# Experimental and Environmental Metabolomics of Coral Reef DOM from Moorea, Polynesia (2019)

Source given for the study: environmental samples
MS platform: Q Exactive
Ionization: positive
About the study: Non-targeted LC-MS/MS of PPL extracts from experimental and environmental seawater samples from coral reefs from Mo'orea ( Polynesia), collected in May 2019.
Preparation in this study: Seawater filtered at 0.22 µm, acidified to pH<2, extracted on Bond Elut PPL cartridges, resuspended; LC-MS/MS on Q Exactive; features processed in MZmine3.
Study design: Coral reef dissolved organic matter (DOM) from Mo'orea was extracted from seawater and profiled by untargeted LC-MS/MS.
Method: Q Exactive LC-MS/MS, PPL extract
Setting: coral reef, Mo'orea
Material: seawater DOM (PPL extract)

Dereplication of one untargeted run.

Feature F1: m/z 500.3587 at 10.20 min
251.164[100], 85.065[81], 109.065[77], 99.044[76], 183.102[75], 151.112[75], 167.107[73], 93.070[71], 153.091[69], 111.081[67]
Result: Main product ions: 251.164 C15H23O3+, 109.065 C7H9O+, 99.044 C5H7O2+, 85.065 C5H9O+. C27H50NO7+; most likely C27H46O7 as [M+NH4]+. No structure assigned. (p = 0.92)

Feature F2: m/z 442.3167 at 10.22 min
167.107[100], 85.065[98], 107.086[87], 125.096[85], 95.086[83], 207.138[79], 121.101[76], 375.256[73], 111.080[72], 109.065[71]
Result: Fragments: 167.107 C10H15O2+, 107.086 C8H11+, 85.065 C5H9O+. C24H44NO6+; most likely C24H40O6 as [M+NH4]+. No structure assigned. (p = 0.94)

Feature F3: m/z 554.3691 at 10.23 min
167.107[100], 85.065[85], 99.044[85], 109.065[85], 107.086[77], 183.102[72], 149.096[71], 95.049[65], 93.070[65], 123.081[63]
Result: Fragments: 167.107 C10H15O2+, 85.065 C5H9O+. C30H52NO8+; most likely C30H48O8 as [M+NH4]+. No structure assigned. (p = 0.92)

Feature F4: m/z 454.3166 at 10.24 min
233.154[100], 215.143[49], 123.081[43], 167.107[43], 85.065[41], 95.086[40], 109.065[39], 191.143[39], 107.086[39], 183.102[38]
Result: Fragments: 233.154 C15H21O2+, 215.143 C15H19O+, 167.107 C10H15O2+. Composition C25H44NO6+; not identified further. (p = 0.97)

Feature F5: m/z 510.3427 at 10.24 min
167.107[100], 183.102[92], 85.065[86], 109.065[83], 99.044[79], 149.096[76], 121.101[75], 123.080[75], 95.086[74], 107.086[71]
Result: Peaks explained: 183.102 C10H15O3+, 167.107 C10H15O2+, 109.065 C7H9O+, 85.065 C5H9O+. C28H48NO7+; most likely C28H44O7 as [M+NH4]+. No structure assigned. (p = 0.96)

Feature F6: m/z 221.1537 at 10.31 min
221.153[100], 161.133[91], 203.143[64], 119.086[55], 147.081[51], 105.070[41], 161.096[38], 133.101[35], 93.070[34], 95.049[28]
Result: Peaks explained: 203.143 C14H19O+, 161.133 C12H17+, 119.086 C9H11+. Composition C14H21O2+; not identified further. (p = 0.99)

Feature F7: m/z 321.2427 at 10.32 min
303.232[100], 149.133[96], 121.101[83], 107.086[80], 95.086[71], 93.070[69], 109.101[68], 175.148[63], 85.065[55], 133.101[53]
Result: Fragment formulas: 303.232 C20H31O2+, 149.133 C11H17+, 107.086 C8H11+. C20H33O3+; most likely C20H32O3 as [M+H]+. No structure assigned. Likely class: Prenol lipids. (p = 0.82)

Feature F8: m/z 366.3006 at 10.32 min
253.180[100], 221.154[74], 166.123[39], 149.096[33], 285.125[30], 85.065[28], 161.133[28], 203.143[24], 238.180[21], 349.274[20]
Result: C22H40NO3+; most likely C22H39NO3 as [M+H]+. No structure assigned. (p = 0.74)

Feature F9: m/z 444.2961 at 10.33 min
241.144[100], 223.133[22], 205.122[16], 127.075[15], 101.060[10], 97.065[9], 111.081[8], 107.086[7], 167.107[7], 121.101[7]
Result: Peaks explained: 241.144 C13H21O4+, 223.133 C13H19O3+, 205.122 C13H17O2+, 127.075 C7H11O2+, 101.060 C5H9O2+, 97.065 C6H9O+. C23H42NO7+; most likely C23H38O7 as [M+NH4]+. No structure assigned. (p = 0.94)

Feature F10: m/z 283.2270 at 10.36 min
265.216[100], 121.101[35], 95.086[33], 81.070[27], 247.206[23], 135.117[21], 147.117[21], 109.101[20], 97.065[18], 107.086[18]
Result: Fragment formulas: 265.216 C17H29O2+, 95.086 C7H11+. Level 3: related to FA 18:2;O, with -CH2 (-14.0157 Da). 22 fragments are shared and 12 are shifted. So [M+H]+ of C17H30O3. Reads as one CH2 fewer (demethylated form or lower homolog). The scaffold is a hypothesis.

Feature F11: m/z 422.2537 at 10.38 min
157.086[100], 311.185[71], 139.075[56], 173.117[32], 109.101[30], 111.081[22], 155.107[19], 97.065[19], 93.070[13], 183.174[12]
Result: Fragments: 311.185 C17H27O5+, 157.086 C8H13O3+, 139.075 C8H11O2+. Composition C23H36NO6+; not identified further. (p = 0.97)

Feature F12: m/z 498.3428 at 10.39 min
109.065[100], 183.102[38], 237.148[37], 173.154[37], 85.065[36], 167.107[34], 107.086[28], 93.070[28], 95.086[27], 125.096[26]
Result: Fragment formulas: 237.148 C14H21O3+, 183.102 C10H15O3+, 173.154 C10H21O2+, 109.065 C7H9O+. C27H48NO7+; most likely C27H44O7 as [M+NH4]+. No structure assigned. (p = 0.94)

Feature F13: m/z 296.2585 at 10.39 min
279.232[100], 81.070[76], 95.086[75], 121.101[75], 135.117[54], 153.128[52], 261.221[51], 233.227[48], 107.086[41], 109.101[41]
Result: Peaks explained: 279.232 C18H31O2+, 135.117 C10H15+, 95.086 C7H11+, 81.070 C6H9+. Composition C18H34NO2+; not identified further. (p = 1.00)

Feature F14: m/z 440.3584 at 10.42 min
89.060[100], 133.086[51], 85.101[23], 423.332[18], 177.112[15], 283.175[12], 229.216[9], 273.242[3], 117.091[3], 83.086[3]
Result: Main product ions: 89.060 C4H9O2+, 85.101 C6H13+. C22H50NO7+; most likely C22H46O7 as [M+NH4]+. No structure assigned. Likely class: Organooxygen compounds. (p = 1.00).
Ranked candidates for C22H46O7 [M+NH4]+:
- CCCCCCCCCCOCCOCCOCCOCCOCCOCCO (45%)
- CC(C)CCCCCCCOCCOCCOCCOCCOCCOCCO (6%)
- something else (49%)

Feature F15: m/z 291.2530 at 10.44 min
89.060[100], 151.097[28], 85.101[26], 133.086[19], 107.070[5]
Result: Fragments: 151.097 C6H15O4+, 107.070 C4H11O3+, 85.101 C6H13+. Composition C16H35O4+; not identified further. Likely class: Organooxygen compounds. (p = 1.00)

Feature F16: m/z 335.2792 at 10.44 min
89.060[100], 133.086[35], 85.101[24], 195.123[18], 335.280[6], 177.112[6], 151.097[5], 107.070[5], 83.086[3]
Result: Fragment formulas: 195.123 C8H19O5+, 151.097 C6H15O4+, 107.070 C4H11O3+. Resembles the [M+H]+ spectrum of Tetraethyleneglycol monobutyl ether (CCCCOCCOCCOCCOCCO, m/z 251.1853); the precursor differs by +C6H12. (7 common, 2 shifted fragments) So [M+H]+ of C18H38O5. Treat the relationship as a lead only.

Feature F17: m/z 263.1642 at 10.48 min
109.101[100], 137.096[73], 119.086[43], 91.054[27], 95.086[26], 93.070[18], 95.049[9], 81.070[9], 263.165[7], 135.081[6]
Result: Fragment formulas: 137.096 C9H13O+, 119.086 C9H11+, 109.101 C8H13+, 95.086 C7H11+, 93.070 C7H9+, 91.054 C7H7+. Composition C16H23O3+; not identified further. (p = 1.00)

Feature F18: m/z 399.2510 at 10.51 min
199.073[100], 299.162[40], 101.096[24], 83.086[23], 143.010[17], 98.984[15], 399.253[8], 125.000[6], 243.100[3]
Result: Main product ions: 299.162 C12H28O6P+, 199.073 C6H16O5P+, 101.096 C6H13O+. Putatively Tri(butoxyethyl)phosphate (C18H39O7P, [M+H]+): CCCCOCCOP(=O)(OCCOCCCC)OCCOCCCC. (Organic phosphoric acids and derivatives)

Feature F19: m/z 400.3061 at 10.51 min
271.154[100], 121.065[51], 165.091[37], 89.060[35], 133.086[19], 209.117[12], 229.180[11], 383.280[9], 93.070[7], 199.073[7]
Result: Fragments: 271.154 C14H23O5+, 121.065 C8H9O+. Composition C22H42NO5+; not identified further. (p = 1.00)

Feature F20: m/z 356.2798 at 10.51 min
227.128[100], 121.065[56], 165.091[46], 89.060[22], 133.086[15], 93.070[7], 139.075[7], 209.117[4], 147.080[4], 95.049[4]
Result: Main product ions: 227.128 C12H19O4+, 165.091 C10H13O2+, 121.065 C8H9O+. Composition C20H38NO4+; not identified further. Likely class: Benzene and substituted derivatives. (p = 1.00)

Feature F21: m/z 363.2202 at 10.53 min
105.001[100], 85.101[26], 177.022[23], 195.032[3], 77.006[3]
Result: Peaks explained: 105.001 C3H5O2S+, 85.101 C6H13+. C18H35O5S+; most likely C18H34O5S as [M+H]+. No structure assigned. Likely class: Carboxylic acids and derivatives. (p = 0.98).
Ranked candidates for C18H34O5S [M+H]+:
- CCCCCCCCCCCCOC(=O)CCS(=O)CCC(=O)O (in silico) (12%)
- something else (88%)

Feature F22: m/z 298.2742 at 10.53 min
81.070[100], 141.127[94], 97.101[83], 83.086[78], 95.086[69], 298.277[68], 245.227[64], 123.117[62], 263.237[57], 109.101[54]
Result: No annotation.

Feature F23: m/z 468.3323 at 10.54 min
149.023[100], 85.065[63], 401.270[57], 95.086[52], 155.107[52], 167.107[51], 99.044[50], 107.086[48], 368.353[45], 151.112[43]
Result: Main product ions: 149.023 C8H5O3+, 85.065 C5H9O+. Composition C26H46NO6+; not identified further. (p = 0.97)

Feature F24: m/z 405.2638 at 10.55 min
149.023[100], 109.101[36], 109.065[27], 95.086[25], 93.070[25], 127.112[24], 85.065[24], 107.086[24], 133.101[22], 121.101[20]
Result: Fragments: 149.023 C8H5O3+, 109.101 C8H13+. C24H37O5+; most likely C24H36O5 as [M+H]+. No structure assigned. (p = 0.92)

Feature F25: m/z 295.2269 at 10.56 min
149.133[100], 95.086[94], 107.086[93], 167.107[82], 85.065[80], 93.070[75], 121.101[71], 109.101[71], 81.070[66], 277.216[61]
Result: Fragment formulas: 167.107 C10H15O2+, 149.133 C11H17+, 107.086 C8H11+, 95.086 C7H11+, 93.070 C7H9+, 85.065 C5H9O+. Composition C18H31O3+; not identified further. (p = 1.00)

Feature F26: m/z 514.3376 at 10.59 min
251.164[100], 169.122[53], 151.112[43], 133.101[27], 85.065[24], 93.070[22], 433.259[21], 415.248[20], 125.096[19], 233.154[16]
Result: Fragments: 251.164 C15H23O3+, 169.122 C10H17O2+, 151.112 C10H15O+, 85.065 C5H9O+. C27H48NO8+; most likely C27H44O8 as [M+NH4]+. No structure assigned. (p = 0.97)

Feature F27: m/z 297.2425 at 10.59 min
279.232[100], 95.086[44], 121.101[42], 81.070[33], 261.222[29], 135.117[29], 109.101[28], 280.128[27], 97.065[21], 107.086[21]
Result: Peaks explained: 279.232 C18H31O2+, 261.222 C18H29O+, 95.086 C7H11+, 81.070 C6H9+. Composition C18H33O3+; not identified further. (p = 1.00)

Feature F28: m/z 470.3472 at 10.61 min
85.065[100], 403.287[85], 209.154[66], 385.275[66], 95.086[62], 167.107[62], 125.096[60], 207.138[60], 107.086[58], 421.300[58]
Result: Fragments: 209.154 C13H21O2+, 85.065 C5H9O+. C26H48NO6+; most likely C26H44O6 as [M+NH4]+. No structure assigned. (p = 0.93)

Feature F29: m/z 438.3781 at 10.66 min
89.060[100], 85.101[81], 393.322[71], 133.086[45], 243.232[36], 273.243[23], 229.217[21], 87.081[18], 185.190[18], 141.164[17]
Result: Main product ions: 393.322 C21H45O6+, 229.217 C14H29O2+, 85.101 C6H13+. C23H52NO6+; most likely C23H48O6 as [M+NH4]+. No structure assigned. Likely class: Organooxygen compounds. (p = 0.97)

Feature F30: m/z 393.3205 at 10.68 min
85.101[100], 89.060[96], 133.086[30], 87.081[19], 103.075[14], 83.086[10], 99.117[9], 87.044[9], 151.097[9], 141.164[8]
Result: Fragments: 87.081 C5H11O+, 85.101 C6H13+. C21H45O6+; most likely C21H44O6 as [M+H]+. No structure assigned. Likely class: Organooxygen compounds. (p = 0.98)

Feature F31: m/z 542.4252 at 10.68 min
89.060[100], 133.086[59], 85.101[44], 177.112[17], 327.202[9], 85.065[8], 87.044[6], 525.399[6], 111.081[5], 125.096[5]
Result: Fragment formulas: 89.060 C4H9O2+, 85.101 C6H13+. C27H60NO9+; most likely C27H56O9 as [M+NH4]+. No structure assigned. Likely class: Organooxygen compounds. (p = 0.96).
Ranked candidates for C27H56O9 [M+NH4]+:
- CCCCCCCCCCCOCCOCCOCCOCCOCCOCCOCCOCCO (52%)
- something else (48%)

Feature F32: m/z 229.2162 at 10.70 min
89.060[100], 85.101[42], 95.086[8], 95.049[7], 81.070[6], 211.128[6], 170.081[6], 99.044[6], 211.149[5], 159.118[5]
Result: Peaks explained: 95.086 C7H11+, 85.101 C6H13+. C14H29O2+; most likely C14H28O2 as [M+H]+. No structure assigned. Likely class: Fatty Acyls. (p = 0.96).
Ranked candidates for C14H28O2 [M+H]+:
- Decyl butyrate, CCCCCCCCCCOC(=O)CCC (9%)
- Decyl isobutyrate, CCCCCCCCCCOC(=O)C(C)C (7%)
- something else (84%)

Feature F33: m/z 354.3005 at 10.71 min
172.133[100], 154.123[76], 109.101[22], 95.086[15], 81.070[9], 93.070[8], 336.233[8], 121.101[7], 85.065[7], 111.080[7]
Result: Fragment formulas: 172.133 C9H18NO2+, 154.123 C9H16NO+, 109.101 C8H13+, 95.086 C7H11+, 93.070 C7H9+, 81.070 C6H9+. Composition C21H40NO3+; not identified further. (p = 1.00)

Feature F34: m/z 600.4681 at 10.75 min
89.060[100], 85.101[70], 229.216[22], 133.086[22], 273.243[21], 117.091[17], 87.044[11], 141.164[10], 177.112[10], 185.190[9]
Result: Assigned ions: 273.243 C16H33O3+, 229.216 C14H29O2+, 117.091 C6H13O2+, 89.060 C4H9O2+, 87.044 C4H7O2+, 85.101 C6H13+. C30H66NO10+; most likely C30H62O10 as [M+NH4]+. No structure assigned. Likely class: Organooxygen compounds. (p = 0.94).
Ranked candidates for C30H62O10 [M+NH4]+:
- CCCCCCCCCCOCC(C)OCC(C)OCCOCCOCCOCCOCCOCCOCCO (51%)
- Polidocanol, CCCCCCCCCCCCOCCOCCOCCOCCOCCOCCOCCOCCOCCO (3%)
- something else (46%)

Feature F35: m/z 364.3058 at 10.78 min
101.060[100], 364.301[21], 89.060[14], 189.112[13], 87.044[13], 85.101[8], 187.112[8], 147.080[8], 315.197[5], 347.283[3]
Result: Fragment formulas: 189.112 C9H17O4+, 101.060 C5H9O2+. C19H42NO5+; most likely C19H38O5 as [M+NH4]+. No structure assigned. (p = 0.94)

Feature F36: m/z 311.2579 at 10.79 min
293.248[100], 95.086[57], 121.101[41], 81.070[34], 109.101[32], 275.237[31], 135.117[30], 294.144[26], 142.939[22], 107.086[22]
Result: Peaks explained: 293.248 C19H33O2+, 95.086 C7H11+, 81.070 C6H9+. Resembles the [M+H]+ spectrum of FA 20:2 (m/z 309.2788); the precursor differs by +O -CH2. 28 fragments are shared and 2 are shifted. Formula C19H34O3, [M+H]+. The formula is firmer than the structure.

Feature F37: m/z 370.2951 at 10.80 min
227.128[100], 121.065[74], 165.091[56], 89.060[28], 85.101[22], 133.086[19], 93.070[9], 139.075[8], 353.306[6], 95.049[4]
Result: Peaks explained: 227.128 C12H19O4+, 165.091 C10H13O2+, 121.065 C8H9O+, 85.101 C6H13+. C21H40NO4+; most likely C21H36O4 as [M+NH4]+. No structure assigned. Likely class: Phenol ethers. (p = 0.99).
Ranked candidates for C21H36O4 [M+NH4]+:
- CCCCCCC(C)(C)c1ccc(OCCOCCOCCO)cc1 (29%)
- something else (71%)

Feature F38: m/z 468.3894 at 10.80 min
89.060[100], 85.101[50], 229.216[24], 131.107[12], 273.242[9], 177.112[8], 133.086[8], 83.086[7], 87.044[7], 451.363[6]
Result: Fragment formulas: 229.216 C14H29O2+, 131.107 C7H15O2+, 85.101 C6H13+, 83.086 C6H11+. C24H54NO7+; most likely C24H50O7 as [M+NH4]+. No structure assigned. Likely class: Organooxygen compounds. (p = 0.99)
